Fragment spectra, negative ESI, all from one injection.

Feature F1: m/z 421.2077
{"ms2": [[377.182, 100, "C17H29O9- loss of C2H4O"], [59.014, 56, "C2H3O2-"], [421.211, 49, "precursor"], [71.014, 48, "C3H3O2-"], [89.024, 23, "C3H5O3-"], [101.024, 19, "C4H5O3-"], [116.929, 12], [378.185, 11], [113.025, 9, "C5H5O3-"], [85.030, 9, "C4H5O2-"], [215.128, 7, "C11H19O4-"], [73.030, 6, "C3H5O2-"], [119.035, 6, "C4H7O4-"], [108.022, 4], [403.195, 4], [83.014, 3], [161.046, 3], [179.057, 3]]}
C19H33O10-; most likely C19H34O10 as [M-H]-. No structure assigned. Confidence 0.97. Collision energy 27.5.

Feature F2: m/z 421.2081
{"ms2": [[421.209, 100, "precursor"], [59.014, 47, "C2H3O2-"], [101.024, 27, "C4H5O3-"], [71.014, 26, "C3H3O2-"], [277.123, 25], [146.082, 17], [89.024, 15, "C3H5O3-"], [215.129, 14, "C11H19O4-"], [113.024, 10, "C5H5O3-"], [85.030, 8, "C4H5O2-"], [61.988, 7], [241.145, 7, "C13H21O4-"], [57.035, 6, "C3H5O-"], [99.009, 6, "C4H3O3-"], [73.030, 5, "C3H5O2-"], [119.035, 5, "C4H7O4-"], [85.066, 5, "C5H9O-"], [217.120, 5]]}
Ion formula C19H33O10-; adduct and structure open. Confidence 0.99. Collision energy 27.5.

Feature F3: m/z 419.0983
{"ms2": [[108.022, 100, "C6H4O2-•"], [419.098, 53, "precursor"], [152.012, 52, "C7H4O4-•"], [153.020, 17, "C7H5O4-"], [109.030, 13, "C6H5O2-"], [121.030, 4, "C7H5O2-"], [59.014, 2], [151.040, 2], [163.040, 2]]}
C20H19O10-; most likely C20H20O10 as [M-H]-. No structure assigned. Likely class: Organooxygen compounds. Confidence 1.00. Collision energy 27.5.
Structure candidates for C20H20O10 [M-H]-, most likely first: O=C(OCC1OC(Oc2ccc(O)c(C(=O)O)c2)C(O)C(O)C1O)c1ccccc1 (47%) | not listed (53%)

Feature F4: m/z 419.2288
{"ms2": [[87.045, 100, "C4H7O2-"], [59.014, 78, "C2H3O2-"], [88.049, 2]]}
Ion formula C20H35O9-; adduct and structure open. Confidence 0.97. Collision energy 27.5.

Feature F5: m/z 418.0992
{"ms2": [[61.988, 100], [59.014, 36, "C2H3O2-"], [71.014, 5, "C3H3O2-"], [101.024, 4, "C4H5O3-"], [269.103, 3], [73.029, 3], [85.030, 3], [161.046, 2], [113.024, 2]]}
Level 4: C16H20NO12-. Collision energy 27.5.

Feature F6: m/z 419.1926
{"ms2": [[59.014, 100, "C2H3O2-"], [61.988, 4], [357.060, 2]]}
Ion formula C19H31O10-; adduct and structure open. Confidence 1.00. Collision energy 27.5.

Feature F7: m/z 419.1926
{"ms2": [[59.014, 100, "C2H3O2-"], [61.988, 4], [357.060, 2]]}
Ion formula C19H31O10-; adduct and structure open. Confidence 1.00. Collision energy 27.5.

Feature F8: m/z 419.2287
{"ms2": [[87.045, 100, "C4H7O2-"], [59.014, 19, "C2H3O2-"], [88.048, 3]]}
Ion formula C20H35O9-; adduct and structure open. Confidence 0.97. Collision energy 27.5.

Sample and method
Organism listed for the study: Perilla frutescens
Mass spectrometer: Q Exactive
Dataset: Reference metabolome of Perilla frutescens, several tissues, redundant spectra removed
